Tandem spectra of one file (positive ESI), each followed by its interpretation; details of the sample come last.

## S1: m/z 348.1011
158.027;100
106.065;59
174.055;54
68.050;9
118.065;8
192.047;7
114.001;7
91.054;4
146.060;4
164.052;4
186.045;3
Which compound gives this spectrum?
Likely formula C16H17N3O4S ([M+H]+, ion C16H18N3O4S+). Class: Lactams. tR 127 s.
Annotated peaks: 68.050 C4H6N+; 106.065 C7H8N+; 114.001 C4H4NOS+; 118.065 C8H8N+; 158.027 C6H8NO2S+; 174.055 C10H8NO2+; 192.047 C10H10NOS+

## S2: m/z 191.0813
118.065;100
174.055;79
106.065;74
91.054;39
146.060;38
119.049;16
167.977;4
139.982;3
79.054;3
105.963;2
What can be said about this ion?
The ion is C10H11N2O2+. tR 127 s.
Annotated peaks: 91.054 C7H7+; 106.065 C7H8N+; 118.065 C8H8N+; 119.049 C8H7O+; 146.060 C9H8NO+; 174.055 C10H8NO2+

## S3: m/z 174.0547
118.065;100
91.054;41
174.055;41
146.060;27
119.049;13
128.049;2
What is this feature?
The ion is C10H8NO2+. May be an in-source fragment of S1. tR 129 s.
Annotated peaks: 91.054 C7H7+; 118.065 C8H8N+; 119.049 C8H7O+; 146.060 C9H8NO+; 174.055 precursor

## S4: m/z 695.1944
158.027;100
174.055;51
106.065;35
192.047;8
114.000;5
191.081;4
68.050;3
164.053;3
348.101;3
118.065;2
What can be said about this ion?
The ion is C32H35N6O8S2+. Class: Lactams. tR 129 s.
Annotated peaks: 106.065 C7H8N+; 114.000 C4H4NOS+; 158.027 C6H8NO2S+; 174.055 C10H8NO2+; 192.047 C10H10NOS+

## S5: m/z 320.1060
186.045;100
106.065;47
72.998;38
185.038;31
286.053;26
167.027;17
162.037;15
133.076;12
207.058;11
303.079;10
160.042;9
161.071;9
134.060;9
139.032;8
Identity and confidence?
Likely formula C15H17N3O3S ([M+H]+, ion C15H18N3O3S+). tR 129 s.
Annotated peaks: 106.065 C7H8N+; 133.076 C8H9N2+; 134.060 C8H8NO+; 139.032 C6H7N2S+; 160.042 C6H10NO2S+; 161.071 C9H9N2O+; 162.037 C9H8NS+; 167.027 C7H7N2OS+; 185.038 C7H9N2O2S+; 186.045 C7H10N2O2S+•; 207.058 C10H11N2OS+; 303.079 C15H15N2O3S+

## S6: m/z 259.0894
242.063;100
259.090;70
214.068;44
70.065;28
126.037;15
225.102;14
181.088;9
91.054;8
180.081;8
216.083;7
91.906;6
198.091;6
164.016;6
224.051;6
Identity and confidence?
Ion C14H15N2OS+; neutral C14H14N2OS, RDBE 9; structure open. tR 130 s.
Annotated peaks: 70.065 C4H8N+; 91.054 C7H7+; 126.037 C6H8NS+; 164.016 C8H6NOS+; 180.081 C13H10N+; 198.091 C13H12NO+; 214.068 C13H12NS+; 225.102 C14H13N2O+; 242.063 C14H12NOS+; 259.090 precursor

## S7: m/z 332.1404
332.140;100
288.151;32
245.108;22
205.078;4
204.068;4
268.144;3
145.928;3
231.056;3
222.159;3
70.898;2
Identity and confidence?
Likely formula C17H18FN3O3 ([M+H]+, ion C17H19FN3O3+). tR 145 s.
Annotated peaks: 204.068 C14H8N2+•; 205.078 C11H10FN2O+; 231.056 C12H8FN2O2+; 268.144 C16H18N3O+; 288.151 C16H19FN3O+; 332.140 precursor

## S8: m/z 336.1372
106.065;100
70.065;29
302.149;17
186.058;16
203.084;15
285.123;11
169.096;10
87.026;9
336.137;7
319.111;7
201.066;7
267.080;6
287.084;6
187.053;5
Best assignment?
Likely formula C16H21N3O3S ([M+H]+, ion C16H22N3O3S+). tR 147 s.
Annotated peaks: 70.065 C4H8N+; 87.026 C4H7S+; 106.065 C7H8N+; 169.096 C8H13N2O2+; 186.058 C8H12NO2S+; 201.066 C11H9N2O2+; 203.084 C8H15N2O2S+; 267.080 C12H15N2O3S+; 285.123 C16H17N2O3+; 287.084 C15H15N2O2S+; 302.149 C16H20N3O3+; 319.111 C16H19N2O3S+; 336.137 precursor

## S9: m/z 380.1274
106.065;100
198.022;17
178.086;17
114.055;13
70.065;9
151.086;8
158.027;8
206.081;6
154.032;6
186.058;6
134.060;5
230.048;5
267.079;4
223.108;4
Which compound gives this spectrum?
Likely formula C17H21N3O5S ([M+H]+, ion C17H22N3O5S+). tR 155 s.
Possible structures for C17H21N3O5S [M+H]+ (probability): COC(=O)C(NC(=O)C(N)c1ccccc1)C1NC(C(=O)O)=C(C)CS1 (in silico) (7%); COC1(NC(=O)C(N)c2ccccc2)C(=O)N2C(C(=O)O)C(C)(C)SC21 (6%); not listed (87%)
Annotated peaks: 70.065 C4H8N+; 106.065 C7H8N+; 114.055 C5H8NO2+; 134.060 C8H8NO+; 151.086 C8H11N2O+; 154.032 C7H8NOS+; 158.027 C6H8NO2S+; 178.086 C10H12NO2+; 186.058 C8H12NO2S+; 198.022 C8H8NO3S+; 206.081 C11H12NO3+; 230.048 C9H12NO4S+; 267.079 C12H15N2O3S+

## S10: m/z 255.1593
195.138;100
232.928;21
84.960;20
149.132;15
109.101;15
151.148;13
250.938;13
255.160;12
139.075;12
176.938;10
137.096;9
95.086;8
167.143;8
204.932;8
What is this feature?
Likely formula C14H22O4 ([M+H]+, ion C14H23O4+). tR 247 s.
Annotated peaks: 95.086 C7H11+; 109.101 C8H13+; 137.096 C9H13O+; 139.075 C8H11O2+; 149.132 C11H17+; 151.148 C11H19+; 167.143 C11H19O+; 195.138 C12H19O2+; 255.160 precursor

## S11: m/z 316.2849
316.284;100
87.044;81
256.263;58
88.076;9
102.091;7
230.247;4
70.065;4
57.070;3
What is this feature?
Likely formula C18H37NO3 ([M+H]+, ion C18H38NO3+). tR 280 s.
Possible structures for C18H37NO3 [M+H]+ (probability): 2-[dodecyl(2-hydroxyethyl)amino]ethyl acetate, CCCCCCCCCCCCN(CCO)CCOC(C)=O (52%); not listed (48%)
Annotated peaks: 70.065 C4H8N+; 87.044 C4H7O2+; 88.076 C4H10NO+; 102.091 C5H12NO+; 230.247 C14H32NO+; 256.263 C16H34NO+; 316.284 precursor

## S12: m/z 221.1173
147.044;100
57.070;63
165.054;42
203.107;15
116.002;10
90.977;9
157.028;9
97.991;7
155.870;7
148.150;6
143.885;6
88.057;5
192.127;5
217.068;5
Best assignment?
Likely formula C13H16O3 ([M+H]+, ion C13H17O3+). tR 301 s.
Possible structures for C13H16O3 [M+H]+ (probability): 3-(3-tert-butyl-4-hydroxyphenyl)prop-2-enoic acid, CC(C)(C)c1cc(C=CC(=O)O)ccc1O (47%); 3-(4-butoxyphenyl)prop-2-enoic acid, CCCCOc1ccc(C=CC(=O)O)cc1 (6%); 3-(5-tert-butyl-2-hydroxyphenyl)prop-2-enoic acid, CC(C)(C)c1ccc(O)c(C=CC(=O)O)c1 (5%); 3-[4-(2-methylpropoxy)phenyl]prop-2-enoic acid, CC(C)COc1ccc(C=CC(=O)O)cc1 (4%); not listed (38%)
Annotated peaks: 57.070 C4H9+; 147.044 C9H7O2+; 165.054 C9H9O3+; 203.107 C13H15O2+

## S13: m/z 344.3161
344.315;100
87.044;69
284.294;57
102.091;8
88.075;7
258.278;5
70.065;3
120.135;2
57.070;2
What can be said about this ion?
Likely formula C20H41NO3 ([M+H]+, ion C20H42NO3+). tR 307 s.
Possible structures for C20H41NO3 [M+H]+ (probability): CCCCCCCCCCCCCCN(CCO)CCOC(C)=O (in silico) (19%); not listed (81%)
Annotated peaks: 70.065 C4H8N+; 87.044 C4H7O2+; 88.075 C4H10NO+; 102.091 C5H12NO+; 258.278 C16H36NO+; 284.294 C18H38NO+; 344.315 precursor

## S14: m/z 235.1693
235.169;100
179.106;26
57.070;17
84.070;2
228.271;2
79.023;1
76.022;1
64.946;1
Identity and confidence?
Likely formula C15H22O2 ([M+H]+, ion C15H23O2+). tR 316 s.
Possible structures for C15H22O2 [M+H]+ (probability): 3,5-Ditert-butyl-4-hydroxybenzaldehyde, CC(C)(C)c1cc(C=O)cc(C(C)(C)C)c1O (33%); 3,5-Di-tert-butylsalicylaldehyde, CC(C)(C)c1cc(C=O)c(O)c(C(C)(C)C)c1 (7%); butan-2-yl 4-tert-butylbenzoate, CCC(C)OC(=O)c1ccc(C(C)(C)C)cc1 (4%); 2-methylpropyl 4-butylbenzoate, CCCCc1ccc(C(=O)OCC(C)C)cc1 (3%); not listed (53%)
Annotated peaks: 57.070 C4H9+; 179.106 C11H15O2+; 235.169 precursor

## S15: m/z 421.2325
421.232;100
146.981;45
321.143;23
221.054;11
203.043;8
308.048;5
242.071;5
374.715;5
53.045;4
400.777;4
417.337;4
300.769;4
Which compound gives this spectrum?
Likely formula C18H39O7P ([M+Na]+, ion C18H39NaO7P+). Class: Organic phosphoric acids and derivatives. tR 326 s.
Possible structures for C18H39O7P [M+Na]+ (probability): Tri(butoxyethyl)phosphate, CCCCOCCOP(=O)(OCCOCCCC)OCCOCCCC (17%); not listed (83%)
Annotated peaks: 146.981 C2H5NaO4P+; 203.043 C6H13NaO4P+; 221.054 C6H15NaO5P+; 321.143 C12H27NaO6P+; 421.232 precursor

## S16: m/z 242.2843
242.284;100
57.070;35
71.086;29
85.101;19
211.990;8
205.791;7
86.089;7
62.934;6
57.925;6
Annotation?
The ion is C16H36N+. tR 326 s.
Annotated peaks: 57.070 C4H9+; 71.086 C5H11+; 85.101 C6H13+; 242.284 precursor

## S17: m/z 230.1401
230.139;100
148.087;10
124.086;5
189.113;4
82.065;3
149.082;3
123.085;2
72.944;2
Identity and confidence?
The ion is C12H16N5+. tR 338 s.
Annotated peaks: 82.065 C5H8N+; 124.086 C6H10N3+; 148.087 C8H10N3+; 149.082 C7H9N4+; 189.113 C10H13N4+; 230.139 precursor

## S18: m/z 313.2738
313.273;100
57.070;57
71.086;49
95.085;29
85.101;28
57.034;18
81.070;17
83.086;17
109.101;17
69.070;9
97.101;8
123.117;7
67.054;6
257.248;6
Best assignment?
The ion is C19H37O3+. tR 382 s.
Annotated peaks: 57.034 C3H5O+; 57.070 C4H9+; 67.054 C5H7+; 69.070 C5H9+; 71.086 C5H11+; 81.070 C6H9+; 83.086 C6H11+; 85.101 C6H13+; 95.085 C7H11+; 97.101 C7H13+; 109.101 C8H13+; 123.117 C9H15+; 257.248 C16H33O2+; 313.273 precursor

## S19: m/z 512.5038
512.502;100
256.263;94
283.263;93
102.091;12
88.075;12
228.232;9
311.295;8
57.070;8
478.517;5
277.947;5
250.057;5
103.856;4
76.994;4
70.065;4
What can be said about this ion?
The ion is C32H66NO3+. tR 386 s.
Annotated peaks: 57.070 C4H9+; 88.075 C4H10NO+; 102.091 C5H12NO+; 228.232 C14H30NO+; 256.263 C16H34NO+; 283.263 C18H35O2+; 311.295 C20H39O2+; 512.502 precursor

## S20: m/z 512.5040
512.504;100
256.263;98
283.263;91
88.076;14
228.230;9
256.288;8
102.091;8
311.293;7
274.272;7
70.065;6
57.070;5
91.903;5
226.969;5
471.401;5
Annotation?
The ion is C32H66NO3+. tR 406 s.
Annotated peaks: 57.070 C4H9+; 70.065 C4H8N+; 88.076 C4H10NO+; 102.091 C5H12NO+; 256.263 C16H34NO+; 283.263 C18H35O2+; 311.293 C20H39O2+; 512.504 precursor

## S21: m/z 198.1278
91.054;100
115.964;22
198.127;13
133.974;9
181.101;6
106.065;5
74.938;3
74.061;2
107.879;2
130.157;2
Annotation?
The ion is C14H16N+. tR 413 s.
Annotated peaks: 91.054 C7H7+; 106.065 C7H8N+; 181.101 C14H13+; 198.127 precursor

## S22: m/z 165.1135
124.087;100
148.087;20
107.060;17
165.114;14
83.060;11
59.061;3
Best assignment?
The ion is C8H13N4+. tR 429 s.
Annotated peaks: 83.060 C4H7N2+; 107.060 C6H7N2+; 124.087 C6H10N3+; 148.087 C8H10N3+; 165.114 precursor

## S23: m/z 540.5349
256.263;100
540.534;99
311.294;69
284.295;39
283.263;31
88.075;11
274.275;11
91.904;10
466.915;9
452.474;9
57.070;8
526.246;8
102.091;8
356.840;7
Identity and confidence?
The ion is C34H70NO3+. tR 434 s.
Annotated peaks: 57.070 C4H9+; 88.075 C4H10NO+; 102.091 C5H12NO+; 256.263 C16H34NO+; 274.275 C16H36NO2+; 283.263 C18H35O2+; 284.295 C18H38NO+; 311.294 C20H39O2+; 540.534 precursor

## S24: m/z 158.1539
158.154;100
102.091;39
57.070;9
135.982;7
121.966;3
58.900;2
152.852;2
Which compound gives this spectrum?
Likely formula C9H19NO ([M+H]+, ion C9H20NO+). tR 440 s.
Possible structures for C9H19NO [M+H]+ (probability): N,N-dibutylformamide, CCCCN(C=O)CCCC (23%); N-tert-butyl-2,2-dimethylpropanamide, CC(C)(C)NC(=O)C(C)(C)C (5%); not listed (72%)
Annotated peaks: 57.070 C4H9+; 102.091 C5H12NO+; 158.154 precursor

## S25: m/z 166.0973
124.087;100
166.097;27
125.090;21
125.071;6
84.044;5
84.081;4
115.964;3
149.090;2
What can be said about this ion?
Likely formula C8H11N3O ([M+H]+, ion C8H12N3O+). Class: Organonitrogen compounds. tR 441 s.
Possible structures for C8H11N3O [M+H]+ (probability): N-(4,6-dimethylpyrimidin-2-yl)acetamide, CC(=O)Nc1nc(C)cc(C)n1 (5%); N-(2,5-dimethylpyrimidin-4-yl)acetamide, CC(=O)Nc1nc(C)ncc1C (in silico) (5%); not listed (90%)
Annotated peaks: 84.044 C4H6NO+; 84.081 C5H10N+; 124.087 C6H10N3+; 125.071 C6H9N2O+; 166.097 precursor

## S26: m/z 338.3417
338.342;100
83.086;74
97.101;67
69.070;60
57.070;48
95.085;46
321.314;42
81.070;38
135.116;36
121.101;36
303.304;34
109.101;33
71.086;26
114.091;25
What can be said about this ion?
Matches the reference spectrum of FA 22:1 amide: C22H43NO, ion [M+H]+. tR 447 s.
Annotated peaks: 57.070 C4H9+; 69.070 C5H9+; 71.086 C5H11+; 81.070 C6H9+; 83.086 C6H11+; 95.085 C7H11+; 97.101 C7H13+; 109.101 C8H13+; 114.091 C6H12NO+; 121.101 C9H13+; 135.116 C10H15+; 303.304 C22H39+; 321.314 C22H41O+; 338.342 precursor

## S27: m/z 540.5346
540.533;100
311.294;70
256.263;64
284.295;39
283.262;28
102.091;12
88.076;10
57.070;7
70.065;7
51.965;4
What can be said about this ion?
The ion is C34H70NO3+. tR 518 s.
Annotated peaks: 57.070 C4H9+; 70.065 C4H8N+; 88.076 C4H10NO+; 102.091 C5H12NO+; 256.263 C16H34NO+; 283.262 C18H35O2+; 284.295 C18H38NO+; 311.294 C20H39O2+; 540.533 precursor

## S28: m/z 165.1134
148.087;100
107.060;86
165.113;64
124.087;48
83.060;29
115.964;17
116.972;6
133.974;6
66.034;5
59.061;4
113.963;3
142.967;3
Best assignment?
The ion is C8H13N4+. tR 614 s.
Annotated peaks: 59.061 C2H7N2+; 66.034 C4H4N+; 83.060 C4H7N2+; 107.060 C6H7N2+; 124.087 C6H10N3+; 148.087 C8H10N3+; 165.113 precursor

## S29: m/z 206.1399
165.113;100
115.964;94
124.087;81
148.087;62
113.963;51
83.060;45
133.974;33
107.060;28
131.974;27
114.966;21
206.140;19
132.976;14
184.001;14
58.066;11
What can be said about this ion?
The ion is C10H16N5+. tR 614 s.
Annotated peaks: 58.066 C3H8N+; 83.060 C4H7N2+; 107.060 C6H7N2+; 124.087 C6H10N3+; 148.087 C8H10N3+; 165.113 C8H13N4+; 206.140 precursor

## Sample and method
Acquired on: Q Exactive
Material: drug tablet or capsule
Extract: methanol-water (1:1)
Treatment: Cephalexin
Method: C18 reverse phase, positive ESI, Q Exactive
Drug class: beta-lactam
Study: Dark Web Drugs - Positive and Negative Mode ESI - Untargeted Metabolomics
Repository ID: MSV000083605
